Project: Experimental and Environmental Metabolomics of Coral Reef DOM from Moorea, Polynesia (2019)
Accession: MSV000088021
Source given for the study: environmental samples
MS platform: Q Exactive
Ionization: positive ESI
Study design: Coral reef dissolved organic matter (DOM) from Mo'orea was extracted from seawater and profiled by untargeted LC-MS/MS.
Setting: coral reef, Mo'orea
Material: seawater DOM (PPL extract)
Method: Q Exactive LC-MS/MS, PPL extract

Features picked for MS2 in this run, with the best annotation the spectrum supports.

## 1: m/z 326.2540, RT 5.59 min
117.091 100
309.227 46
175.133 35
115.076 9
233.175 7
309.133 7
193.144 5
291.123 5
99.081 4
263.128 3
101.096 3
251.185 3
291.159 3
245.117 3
Likely formula C15H32O6 ([M+NH4]+, ion C15H36NO6+). Likely class: Organooxygen compounds. (p = 1.00).
Fragment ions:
m/z 99.081 C6H11O+
m/z 115.076 C6H11O2+
m/z 117.091 C6H13O2+
m/z 175.133 C9H19O3+ loss of C6H17NO3
m/z 193.144 C9H21O4+ loss of C6H15NO2
m/z 233.175 C12H25O4+ loss of C3H11NO2
m/z 309.227 C15H33O6+ loss of NH3

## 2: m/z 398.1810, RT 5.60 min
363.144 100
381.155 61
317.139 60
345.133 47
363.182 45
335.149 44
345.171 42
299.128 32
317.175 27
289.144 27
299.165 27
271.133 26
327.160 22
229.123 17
Likely formula C19H24O8 ([M+NH4]+, ion C19H28NO8+). (p = 0.98).
Fragment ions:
m/z 229.123 C15H17O2+ loss of C4H11NO6
m/z 271.133 C17H19O3+ loss of C2H9NO5
m/z 289.144 C17H21O4+ loss of C2H7NO4
m/z 299.128 C18H19O4+ loss of CH9NO4
m/z 317.139 C18H21O5+ loss of CH7NO3
m/z 335.149 C18H23O6+ loss of CH5NO2
m/z 345.133 C19H21O6+ loss of 2 H2O + NH3
m/z 363.144 C19H23O7+ loss of H2O + NH3
m/z 381.155 C19H25O8+ loss of NH3

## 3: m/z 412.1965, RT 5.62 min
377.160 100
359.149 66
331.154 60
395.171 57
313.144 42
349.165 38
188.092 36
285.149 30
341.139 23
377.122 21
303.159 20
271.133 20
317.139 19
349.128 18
Ion formula C20H30NO8+; adduct and structure open. (p = 1.00).
Fragment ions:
m/z 188.092 C8H14NO4+
m/z 271.133 C17H19O3+ loss of C3H11NO5
m/z 285.149 C18H21O3+ loss of C2H9NO5
m/z 303.159 C18H23O4+ loss of C2H7NO4
m/z 313.144 C19H21O4+ loss of CH9NO4
m/z 317.139 C18H21O5+ loss of C2H9NO3
m/z 331.154 C19H23O5+ loss of CH7NO3
m/z 341.139 C20H21O5+ loss of H9NO3
m/z 349.128 C18H21O7+ loss of C2H9NO
m/z 349.165 C19H25O6+ loss of CH5NO2
m/z 359.149 C20H23O6+ loss of 2 H2O + NH3
m/z 377.160 C20H25O7+ loss of H2O + NH3
m/z 395.171 C20H27O8+ loss of NH3

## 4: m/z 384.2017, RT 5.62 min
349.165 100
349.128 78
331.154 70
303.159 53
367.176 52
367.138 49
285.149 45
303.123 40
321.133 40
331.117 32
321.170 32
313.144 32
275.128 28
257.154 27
Likely formula C19H26O7 ([M+NH4]+, ion C19H30NO7+). (p = 0.97).
Fragment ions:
m/z 257.154 C17H21O2+ loss of C2H9NO5
m/z 275.128 C16H19O4+ loss of C3H11NO3
m/z 285.149 C18H21O3+ loss of CH9NO4
m/z 303.123 C17H19O5+ loss of C2H11NO2
m/z 303.159 C18H23O4+ loss of CH7NO3
m/z 313.144 C19H21O4+ loss of H9NO3
m/z 321.133 C17H21O6+ loss of C2H9NO
m/z 321.170 C18H25O5+ loss of CH5NO2
m/z 331.154 C19H23O5+ loss of 2 H2O + NH3
m/z 349.165 C19H25O6+ loss of H2O + NH3
m/z 367.176 C19H27O7+ loss of NH3

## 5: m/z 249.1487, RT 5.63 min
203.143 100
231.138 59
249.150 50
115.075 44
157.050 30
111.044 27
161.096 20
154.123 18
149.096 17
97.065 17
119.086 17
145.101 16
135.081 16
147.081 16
No confident match or formula.

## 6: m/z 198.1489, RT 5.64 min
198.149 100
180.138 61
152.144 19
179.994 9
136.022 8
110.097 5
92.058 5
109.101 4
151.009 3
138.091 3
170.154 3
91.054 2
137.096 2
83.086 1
Ion formula C11H20NO2+; adduct and structure open. (p = 1.00).
Fragment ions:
m/z 109.101 C8H13+ loss of C3H7NO2
m/z 110.097 C7H12N+ loss of C4H8O2
m/z 138.091 C8H12NO+ loss of C3H8O
m/z 152.144 C10H18N+ loss of CH2O2
m/z 170.154 C10H20NO+ loss of CO
m/z 180.138 C11H18NO+ loss of H2O
m/z 198.149 C11H20NO2+ (precursor)

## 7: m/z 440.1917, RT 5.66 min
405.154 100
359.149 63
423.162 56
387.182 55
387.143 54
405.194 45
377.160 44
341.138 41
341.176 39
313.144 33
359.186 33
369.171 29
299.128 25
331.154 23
Likely formula C21H26O9 ([M+NH4]+, ion C21H30NO9+). (p = 0.96).
Fragment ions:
m/z 299.128 C18H19O4+ loss of C3H11NO5
m/z 313.144 C19H21O4+ loss of C2H9NO5
m/z 331.154 C19H23O5+ loss of C2H7NO4
m/z 341.138 C20H21O5+ loss of CH9NO4
m/z 359.149 C20H23O6+ loss of CH7NO3
m/z 377.160 C20H25O7+ loss of CH5NO2
m/z 405.154 C21H25O8+ loss of H2O + NH3

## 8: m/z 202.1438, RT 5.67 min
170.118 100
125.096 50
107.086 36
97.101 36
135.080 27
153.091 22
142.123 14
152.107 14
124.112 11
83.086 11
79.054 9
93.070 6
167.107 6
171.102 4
Ion formula C10H20NO3+; adduct and structure open. (p = 1.00).
Fragment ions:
m/z 79.054 C6H7+ loss of C4H13NO3
m/z 83.086 C6H11+ loss of C4H9NO3
m/z 93.070 C7H9+ loss of C3H11NO3
m/z 97.101 C7H13+ loss of C3H7NO3
m/z 107.086 C8H11+ loss of C2H9NO3
m/z 124.112 C8H14N+ loss of C2H6O3
m/z 125.096 C8H13O+ loss of C2H7NO2
m/z 135.080 C9H11O+ loss of CH9NO2
m/z 142.123 C8H16NO+ loss of C2H4O2
m/z 152.107 C9H14NO+ loss of CH6O2
m/z 153.091 C9H13O2+ loss of CH7NO
m/z 167.107 C10H15O2+ loss of H2O + NH3
m/z 170.118 C9H16NO2+ loss of CH4O

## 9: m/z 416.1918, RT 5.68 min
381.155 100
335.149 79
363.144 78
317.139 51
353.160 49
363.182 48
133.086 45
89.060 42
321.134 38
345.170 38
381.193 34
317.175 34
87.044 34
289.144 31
Likely formula C19H26O9 ([M+NH4]+, ion C19H30NO9+). (p = 0.94).
Fragment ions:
m/z 87.044 C4H7O2+
m/z 89.060 C4H9O2+
m/z 133.086 C6H13O3+
m/z 289.144 C17H21O4+ loss of C2H9NO5
m/z 317.139 C18H21O5+ loss of CH9NO4
m/z 321.134 C17H21O6+ loss of C2H9NO3
m/z 335.149 C18H23O6+ loss of CH7NO3
m/z 353.160 C18H25O7+ loss of CH5NO2
m/z 363.144 C19H23O7+ loss of 2 H2O + NH3
m/z 381.155 C19H25O8+ loss of H2O + NH3

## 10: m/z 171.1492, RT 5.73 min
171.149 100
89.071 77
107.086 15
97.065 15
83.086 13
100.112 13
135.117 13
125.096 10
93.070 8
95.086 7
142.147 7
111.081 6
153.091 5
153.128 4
Likely formula C9H18N2O ([M+H]+, ion C9H19N2O+). (p = 0.91).
Fragment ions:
m/z 83.086 C6H11+ loss of C3H8N2O
m/z 89.071 C3H9N2O+ loss of C6H10
m/z 93.070 C7H9+ loss of C2H10N2O
m/z 95.086 C7H11+ loss of C2H8N2O
m/z 97.065 C6H9O+ loss of C3H10N2
m/z 100.112 C6H14N+ loss of C3H5NO
m/z 107.086 C8H11+ loss of CH8N2O
m/z 111.081 C7H11O+ loss of C2H8N2
m/z 125.096 C8H13O+ loss of CH6N2
m/z 171.149 C9H19N2O+ (precursor)

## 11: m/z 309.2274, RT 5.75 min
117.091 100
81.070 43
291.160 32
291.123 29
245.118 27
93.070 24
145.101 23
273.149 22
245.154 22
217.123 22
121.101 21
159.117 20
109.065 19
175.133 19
Likely formula C15H32O6 ([M+H]+, ion C15H33O6+). (p = 0.96).
Fragment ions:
m/z 81.070 C6H9+
m/z 93.070 C7H9+
m/z 109.065 C7H9O+
m/z 117.091 C6H13O2+ loss of C9H20O4
m/z 121.101 C9H13+ loss of C6H20O6
m/z 145.101 C11H13+ loss of C4H20O6
m/z 159.117 C12H15+ loss of C3H18O6
m/z 175.133 C9H19O3+ loss of C6H14O3

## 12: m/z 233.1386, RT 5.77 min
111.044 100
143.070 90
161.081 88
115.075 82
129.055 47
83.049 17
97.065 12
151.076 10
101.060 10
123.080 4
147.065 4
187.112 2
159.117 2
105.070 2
Likely formula C11H20O5 ([M+H]+, ion C11H21O5+). (p = 1.00).
Fragment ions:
m/z 83.049 C5H7O+ loss of C6H14O4
m/z 97.065 C6H9O+ loss of C5H12O4
m/z 101.060 C5H9O2+ loss of C6H12O3
m/z 111.044 C6H7O2+ loss of C5H14O3
m/z 115.075 C6H11O2+ loss of C5H10O3
m/z 123.080 C8H11O+ loss of C3H10O4
m/z 129.055 C6H9O3+ loss of C5H12O2
m/z 143.070 C7H11O3+ loss of C4H10O2
m/z 151.076 C9H11O2+ loss of C2H10O3
m/z 161.081 C7H13O4+ loss of C4H8O
Ranked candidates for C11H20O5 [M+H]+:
6-O-(4-hydroxybutyl) 1-O-methyl hexanedioate, COC(=O)CCCCC(=O)OCCCCO (0.15)
7-(4-hydroxybutoxy)-7-oxoheptanoic acid, O=C(O)CCCCCC(=O)OCCCCO (0.15)
neopentyl glycol adipate, CC(C)(CO)COC(=O)CCCCC(=O)O (0.03)
none of these (0.67)

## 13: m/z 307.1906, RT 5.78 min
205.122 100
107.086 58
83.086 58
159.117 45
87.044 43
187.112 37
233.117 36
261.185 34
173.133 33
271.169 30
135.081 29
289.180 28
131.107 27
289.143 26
Ion formula C18H27O4+; adduct and structure open. (p = 1.00).
Fragment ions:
m/z 83.086 C6H11+
m/z 87.044 C4H7O2+
m/z 107.086 C8H11+
m/z 131.107 C7H15O2+ loss of C11H12O2
m/z 135.081 C9H11O+ loss of C9H16O3
m/z 159.117 C12H15+ loss of C6H12O4
m/z 173.133 C13H17+ loss of C5H10O4
m/z 187.112 C13H15O+ loss of C5H12O3
m/z 205.122 C13H17O2+ loss of C5H10O2
m/z 233.117 C14H17O3+ loss of C4H10O
m/z 261.185 C17H25O2+ loss of CH2O2
m/z 271.169 C18H23O2+ loss of 2 H2O
m/z 289.180 C18H25O3+ loss of H2O

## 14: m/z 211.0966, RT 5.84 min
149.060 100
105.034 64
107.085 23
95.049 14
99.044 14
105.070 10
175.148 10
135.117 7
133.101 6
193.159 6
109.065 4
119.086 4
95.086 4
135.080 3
Likely formula C11H14O4 ([M+H]+, ion C11H15O4+). (p = 1.00).
Fragment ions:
m/z 95.049 C6H7O+ loss of C5H8O3
m/z 99.044 C5H7O2+ loss of C6H8O2
m/z 105.034 C7H5O+ loss of C4H10O3
m/z 105.070 C8H9+ loss of C3H6O4
m/z 107.085 C8H11+ loss of C3H4O4
m/z 133.101 C10H13+ loss of CH2O4
m/z 149.060 C9H9O2+ loss of C2H6O2
Ranked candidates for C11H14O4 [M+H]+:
2-(2-Hydroxyethoxy)ethyl benzoate, O=C(OCCOCCO)c1ccccc1 (0.37)
none of these (0.63)

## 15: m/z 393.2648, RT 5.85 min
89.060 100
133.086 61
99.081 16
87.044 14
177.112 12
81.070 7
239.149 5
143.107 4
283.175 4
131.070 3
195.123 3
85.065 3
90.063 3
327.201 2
No annotation.

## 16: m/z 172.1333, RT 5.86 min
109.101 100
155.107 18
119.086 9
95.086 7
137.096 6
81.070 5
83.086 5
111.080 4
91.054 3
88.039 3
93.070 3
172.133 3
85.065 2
Likely formula C9H14O2 ([M+NH4]+, ion C9H18NO2+). (p = 0.83).
Fragment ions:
m/z 81.070 C6H9+ loss of C3H9NO2
m/z 83.086 C6H11+ loss of C3H7NO2
m/z 95.086 C7H11+ loss of C2H7NO2
m/z 109.101 C8H13+ loss of CH5NO2
m/z 111.080 C7H11O+ loss of C2H7NO
m/z 119.086 C9H11+ loss of 2 H2O + NH3
m/z 137.096 C9H13O+ loss of H2O + NH3
m/z 155.107 C9H15O2+ loss of NH3
m/z 172.133 C9H18NO2+ (precursor)

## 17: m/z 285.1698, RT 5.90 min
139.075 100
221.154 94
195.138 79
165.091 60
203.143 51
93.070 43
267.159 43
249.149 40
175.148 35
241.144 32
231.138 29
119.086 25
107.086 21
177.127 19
Ion formula C15H25O5+; adduct and structure open. (p = 1.00).
Fragment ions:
m/z 93.070 C7H9+ loss of C8H16O5
m/z 107.086 C8H11+ loss of C7H14O5
m/z 119.086 C9H11+ loss of C6H14O5
m/z 139.075 C8H11O2+ loss of C7H14O3
m/z 165.091 C10H13O2+ loss of C5H12O3
m/z 175.148 C13H19+ loss of C2H6O5
m/z 177.127 C12H17O+ loss of C3H8O4
m/z 195.138 C12H19O2+ loss of C3H6O3
m/z 203.143 C14H19O+ loss of CH6O4
m/z 221.154 C14H21O2+ loss of CH2O2 + H2O
m/z 231.138 C15H19O2+ loss of 3 H2O
m/z 241.144 C13H21O4+ loss of C2H4O
m/z 249.149 C15H21O3+ loss of 2 H2O
m/z 267.159 C15H23O4+ loss of H2O

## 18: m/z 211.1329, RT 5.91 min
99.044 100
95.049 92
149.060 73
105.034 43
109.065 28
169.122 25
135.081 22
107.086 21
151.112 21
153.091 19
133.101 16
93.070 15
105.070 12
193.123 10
Ion formula C12H19O3+; adduct and structure open. (p = 1.00).
Fragment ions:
m/z 93.070 C7H9+ loss of C5H10O3
m/z 95.049 C6H7O+ loss of C6H12O2
m/z 99.044 C5H7O2+ loss of C7H12O
m/z 105.034 C7H5O+ loss of C5H14O2
m/z 105.070 C8H9+ loss of C4H10O3
m/z 107.086 C8H11+ loss of C4H8O3
m/z 109.065 C7H9O+ loss of C5H10O2
m/z 133.101 C10H13+ loss of C2H6O3
m/z 135.081 C9H11O+ loss of C3H8O2
m/z 149.060 C9H9O2+ loss of C3H10O
m/z 151.112 C10H15O+ loss of C2H4O2
m/z 153.091 C9H13O2+ loss of C3H6O
m/z 169.122 C10H17O2+ loss of C2H2O
m/z 193.123 C12H17O2+ loss of H2O

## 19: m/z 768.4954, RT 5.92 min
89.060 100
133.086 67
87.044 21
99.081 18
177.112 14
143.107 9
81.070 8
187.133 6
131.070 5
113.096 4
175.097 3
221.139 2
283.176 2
Likely formula C34H70O17 ([M+NH4]+, ion C34H74NO17+). (p = 0.92).
Fragment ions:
m/z 81.070 C6H9+
m/z 87.044 C4H7O2+
m/z 89.060 C4H9O2+
m/z 99.081 C6H11O+
m/z 131.070 C6H11O3+
m/z 133.086 C6H13O3+
m/z 143.107 C8H15O2+
m/z 177.112 C8H17O4+
m/z 187.133 C10H19O3+
Ranked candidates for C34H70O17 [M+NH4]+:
CCC(CO)(COCCOCCOCCOCCOCCOCCOCCO)COCCOCCOCCOCCOCCOCCOCCO (in silico) (0.07)
CCC(COCCOCCOCCOCCO)(COCCOCCOCCOCCOCCO)COCCOCCOCCOCCOCCO (in silico) (0.04)
none of these (0.89)

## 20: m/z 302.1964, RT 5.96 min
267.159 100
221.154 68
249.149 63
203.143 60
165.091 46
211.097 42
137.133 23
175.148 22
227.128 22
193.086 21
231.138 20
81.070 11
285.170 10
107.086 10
Likely formula C15H24O5 ([M+NH4]+, ion C15H28NO5+). (p = 0.97).
Fragment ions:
m/z 81.070 C6H9+
m/z 107.086 C8H11+ loss of C7H17NO5
m/z 137.133 C10H17+ loss of C5H11NO5
m/z 165.091 C10H13O2+ loss of C5H15NO3
m/z 175.148 C13H19+ loss of C2H9NO5
m/z 203.143 C14H19O+ loss of CH9NO4
m/z 221.154 C14H21O2+ loss of CH7NO3
m/z 227.128 C12H19O4+ loss of C3H9NO
m/z 231.138 C15H19O2+ loss of H9NO3
m/z 249.149 C15H21O3+ loss of 2 H2O + NH3
m/z 267.159 C15H23O4+ loss of H2O + NH3
m/z 285.170 C15H25O5+ loss of NH3

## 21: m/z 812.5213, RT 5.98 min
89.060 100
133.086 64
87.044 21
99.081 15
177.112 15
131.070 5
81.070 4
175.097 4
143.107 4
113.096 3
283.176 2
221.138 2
Likely formula C36H74O18 ([M+NH4]+, ion C36H78NO18+). (p = 0.91).
Fragment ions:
m/z 81.070 C6H9+
m/z 87.044 C4H7O2+
m/z 89.060 C4H9O2+
m/z 99.081 C6H11O+
m/z 131.070 C6H11O3+
m/z 133.086 C6H13O3+
m/z 177.112 C8H17O4+
Ranked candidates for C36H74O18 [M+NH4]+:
CCC(COCCOCCOCCOCCOCCO)(COCCOCCOCCOCCOCCO)COCCOCCOCCOCCOCCO (0.30)
CCC(COCCOCCOCCOCCO)(COCCOCCOCCOCCO)COCCOCCOCCOCCOCCOCCOCCO (in silico) (0.05)
CCC(CO)(COCCOCCOCCOCCOCCOCCOCCO)COCCOCCOCCOCCOCCOCCOCCOCCO (in silico) (0.04)
none of these (0.61)

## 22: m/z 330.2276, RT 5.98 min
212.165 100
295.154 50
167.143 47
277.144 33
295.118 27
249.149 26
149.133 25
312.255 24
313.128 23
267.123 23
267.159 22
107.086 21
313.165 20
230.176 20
Ion formula C17H32NO5+; adduct and structure open. (p = 0.91).
Fragment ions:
m/z 107.086 C8H11+
m/z 149.133 C11H17+ loss of C6H15NO5
m/z 167.143 C11H19O+ loss of C6H13NO4
m/z 212.165 C12H22NO2+ loss of C5H10O3
m/z 230.176 C12H24NO3+ loss of C5H8O2
m/z 249.149 C15H21O3+ loss of C2H11NO2
m/z 267.159 C15H23O4+ loss of C2H9NO

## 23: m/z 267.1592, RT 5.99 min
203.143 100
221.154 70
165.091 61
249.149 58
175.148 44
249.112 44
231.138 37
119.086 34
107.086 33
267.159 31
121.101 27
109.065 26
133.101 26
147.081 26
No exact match. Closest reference: Damsin, C=C1C(=O)OC2C1CCC(C)C1CCC(=O)C12C ([M+H]+ 249.1485), shifted by +18.0106 (+H2O). That gives C15H23O4+. Suggests water added: a hydrated form, or a less dehydrated ion of the same compound. Treat the relationship as a lead only. May be an in-source fragment of 20.
Fragment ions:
m/z 107.086 C8H11+ loss of C7H12O4
m/z 109.065 C7H9O+ loss of C8H14O3
m/z 119.086 C9H11+ loss of C6H12O4
m/z 121.101 C9H13+ loss of C6H10O4
m/z 133.101 C10H13+ loss of C5H10O4
m/z 147.081 C10H11O+ loss of C5H12O3
m/z 165.091 C10H13O2+ loss of C5H10O2
m/z 175.148 C13H19+ loss of C2H4O4
m/z 203.143 C14H19O+ loss of CH2O2 + H2O
m/z 221.154 C14H21O2+ loss of CH2O2
m/z 231.138 C15H19O2+ loss of 2 H2O
m/z 249.149 C15H21O3+ loss of H2O
m/z 267.159 C15H23O4+ (precursor)

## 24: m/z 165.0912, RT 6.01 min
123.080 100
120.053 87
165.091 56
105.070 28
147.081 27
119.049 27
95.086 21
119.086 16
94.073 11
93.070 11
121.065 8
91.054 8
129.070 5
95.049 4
Ion formula C10H13O2+; adduct and structure open. (p = 1.00) Possibly an in-source product of 20.
Fragment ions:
m/z 91.054 C7H7+ loss of C3H6O2
m/z 93.070 C7H9+ loss of C3H4O2
m/z 95.049 C6H7O+ loss of C4H6O
m/z 95.086 C7H11+ loss of C3H2O2
m/z 105.070 C8H9+ loss of C2H4O2
m/z 119.049 C8H7O+ loss of C2H6O
m/z 119.086 C9H11+ loss of CH2O2
m/z 121.065 C8H9O+ loss of C2H4O
m/z 123.080 C8H11O+ loss of C2H2O
m/z 129.070 C10H9+ loss of 2 H2O
m/z 147.081 C10H11O+ loss of H2O
m/z 165.091 C10H13O2+ (precursor)

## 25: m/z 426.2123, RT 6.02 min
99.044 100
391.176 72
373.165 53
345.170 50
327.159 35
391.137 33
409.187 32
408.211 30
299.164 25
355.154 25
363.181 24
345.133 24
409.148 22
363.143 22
Likely formula C21H28O8 ([M+NH4]+, ion C21H32NO8+). (p = 0.94).
Fragment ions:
m/z 99.044 C5H7O2+
m/z 299.164 C19H23O3+ loss of C2H9NO5
m/z 327.159 C20H23O4+ loss of CH9NO4
m/z 345.133 C19H21O6+ loss of C2H11NO2
m/z 345.170 C20H25O5+ loss of CH7NO3
m/z 355.154 C21H23O5+ loss of H9NO3
m/z 363.143 C19H23O7+ loss of C2H9NO
m/z 363.181 C20H27O6+ loss of CH5NO2
m/z 373.165 C21H25O6+ loss of 2 H2O + NH3
m/z 391.176 C21H27O7+ loss of H2O + NH3
m/z 409.187 C21H29O8+ loss of NH3

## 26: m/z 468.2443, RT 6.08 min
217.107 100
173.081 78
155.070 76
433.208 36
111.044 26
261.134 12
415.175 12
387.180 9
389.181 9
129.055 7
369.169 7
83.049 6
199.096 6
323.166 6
Likely formula C20H34O11 ([M+NH4]+, ion C20H38NO11+). Likely class: Carboxylic acids and derivatives. (p = 0.93).
Fragment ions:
m/z 83.049 C5H7O+
m/z 111.044 C6H7O2+
m/z 129.055 C6H9O3+
m/z 155.070 C8H11O3+
m/z 173.081 C8H13O4+
m/z 199.096 C10H15O4+
m/z 217.107 C10H17O5+
m/z 261.134 C12H21O6+
m/z 389.181 C18H29O9+ loss of C2H9NO2
m/z 433.208 C20H33O10+ loss of H2O + NH3
Ranked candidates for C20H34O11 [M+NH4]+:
O=C(O)CCCCC(=O)OCCOCCOCCOCCOC(=O)CCCCC(=O)O (0.07)
O=C(CCCCC(=O)OCCOCCOC(=O)CCCCC(=O)OCCO)OCCO (in silico) (0.05)
none of these (0.88)

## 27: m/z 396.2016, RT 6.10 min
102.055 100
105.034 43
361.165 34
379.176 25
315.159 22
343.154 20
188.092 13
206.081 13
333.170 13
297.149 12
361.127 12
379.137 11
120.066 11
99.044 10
Ion formula C20H30NO7+; adduct and structure open. (p = 1.00).
Fragment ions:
m/z 99.044 C5H7O2+
m/z 105.034 C7H5O+
m/z 188.092 C8H14NO4+
m/z 206.081 C11H12NO3+ loss of C9H18O4
m/z 297.149 C19H21O3+ loss of CH9NO4
m/z 315.159 C19H23O4+ loss of CH7NO3
m/z 333.170 C19H25O5+ loss of CH5NO2
m/z 343.154 C20H23O5+ loss of 2 H2O + NH3
m/z 361.165 C20H25O6+ loss of H2O + NH3
m/z 379.176 C20H27O7+ loss of NH3

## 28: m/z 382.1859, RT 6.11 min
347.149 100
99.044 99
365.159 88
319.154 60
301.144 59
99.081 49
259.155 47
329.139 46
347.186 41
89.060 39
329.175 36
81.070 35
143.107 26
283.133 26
Ion formula C19H28NO7+; adduct and structure open. (p = 1.00).
Fragment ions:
m/z 81.070 C6H9+
m/z 89.060 C4H9O2+
m/z 99.044 C5H7O2+
m/z 99.081 C6H11O+
m/z 143.107 C8H15O2+
m/z 259.155 C13H23O5+ loss of C6H5NO2
m/z 283.133 C18H19O3+ loss of CH9NO4
m/z 301.144 C18H21O4+ loss of CH7NO3
m/z 319.154 C18H23O5+ loss of CH5NO2
m/z 329.139 C19H21O5+ loss of 2 H2O + NH3
m/z 347.149 C19H23O6+ loss of H2O + NH3
m/z 365.159 C19H25O7+ loss of NH3

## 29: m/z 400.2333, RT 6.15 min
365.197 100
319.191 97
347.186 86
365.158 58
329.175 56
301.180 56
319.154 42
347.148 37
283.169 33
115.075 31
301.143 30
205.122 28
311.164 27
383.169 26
Likely formula C20H30O7 ([M+NH4]+, ion C20H34NO7+). (p = 0.91).
Fragment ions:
m/z 115.075 C6H11O2+
m/z 205.122 C13H17O2+ loss of C7H17NO5
m/z 283.169 C19H23O2+ loss of CH11NO5
m/z 301.143 C18H21O4+ loss of C2H13NO3
m/z 301.180 C19H25O3+ loss of CH9NO4
m/z 311.164 C20H23O3+ loss of H11NO4
m/z 319.154 C18H23O5+ loss of C2H11NO2
m/z 319.191 C19H27O4+ loss of CH7NO3
m/z 329.175 C20H25O4+ loss of H9NO3
m/z 347.186 C20H27O5+ loss of 2 H2O + NH3
m/z 365.197 C20H29O6+ loss of H2O + NH3

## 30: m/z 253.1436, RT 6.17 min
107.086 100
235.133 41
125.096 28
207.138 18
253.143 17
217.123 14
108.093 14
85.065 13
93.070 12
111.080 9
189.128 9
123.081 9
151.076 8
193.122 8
Likely formula C14H20O4 ([M+H]+, ion C14H21O4+). (p = 0.73).
Fragment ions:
m/z 85.065 C5H9O+ loss of C9H12O3
m/z 93.070 C7H9+ loss of C7H12O4
m/z 107.086 C8H11+ loss of C6H10O4
m/z 111.080 C7H11O+ loss of C7H10O3
m/z 123.081 C8H11O+ loss of C6H10O3
m/z 125.096 C8H13O+ loss of C6H8O3
m/z 151.076 C9H11O2+ loss of C5H10O2
m/z 189.128 C13H17O+ loss of CH2O2 + H2O
m/z 193.122 C12H17O2+ loss of C2H4O2
m/z 207.138 C13H19O2+ loss of CH2O2
m/z 217.123 C14H17O2+ loss of 2 H2O
m/z 235.133 C14H19O3+ loss of H2O
m/z 253.143 C14H21O4+ (precursor)

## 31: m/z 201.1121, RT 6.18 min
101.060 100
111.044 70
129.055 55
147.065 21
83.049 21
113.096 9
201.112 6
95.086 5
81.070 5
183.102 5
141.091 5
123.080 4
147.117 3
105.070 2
Ion formula C10H17O4+; adduct and structure open. (p = 1.00).
Fragment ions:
m/z 81.070 C6H9+ loss of C4H8O4
m/z 83.049 C5H7O+ loss of C5H10O3
m/z 95.086 C7H11+ loss of C3H6O4
m/z 101.060 C5H9O2+ loss of C5H8O2
m/z 111.044 C6H7O2+ loss of C4H10O2
m/z 113.096 C7H13O+ loss of C3H4O3
m/z 129.055 C6H9O3+ loss of C4H8O
m/z 141.091 C8H13O2+ loss of C2H4O2
m/z 147.065 C6H11O4+ loss of C4H6
m/z 183.102 C10H15O3+ loss of H2O
m/z 201.112 C10H17O4+ (precursor)

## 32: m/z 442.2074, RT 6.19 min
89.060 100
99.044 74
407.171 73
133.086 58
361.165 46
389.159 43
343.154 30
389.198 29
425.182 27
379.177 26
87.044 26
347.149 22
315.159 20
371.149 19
Likely formula C21H28O9 ([M+NH4]+, ion C21H32NO9+). (p = 0.98).
Fragment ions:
m/z 87.044 C4H7O2+
m/z 89.060 C4H9O2+
m/z 99.044 C5H7O2+
m/z 133.086 C6H13O3+
m/z 315.159 C19H23O4+ loss of C2H9NO5
m/z 343.154 C20H23O5+ loss of CH9NO4
m/z 347.149 C19H23O6+ loss of C2H9NO3
m/z 361.165 C20H25O6+ loss of CH7NO3
m/z 371.149 C21H23O6+ loss of H9NO3
m/z 389.159 C21H25O7+ loss of 2 H2O + NH3
m/z 407.171 C21H27O8+ loss of H2O + NH3
m/z 425.182 C21H29O9+ loss of NH3

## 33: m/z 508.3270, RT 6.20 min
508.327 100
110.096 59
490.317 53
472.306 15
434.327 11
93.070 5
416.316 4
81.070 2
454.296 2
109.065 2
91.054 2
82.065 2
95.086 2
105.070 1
Ion formula C28H46NO7+; adduct and structure open. (p = 1.00).
Fragment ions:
m/z 93.070 C7H9+
m/z 110.096 C7H12N+
m/z 416.316 C26H42NO3+ loss of C2H4O4
m/z 434.327 C26H44NO4+ loss of C2H2O3
m/z 472.306 C28H42NO5+ loss of 2 H2O
m/z 490.317 C28H44NO6+ loss of H2O
m/z 508.327 C28H46NO7+ (precursor)
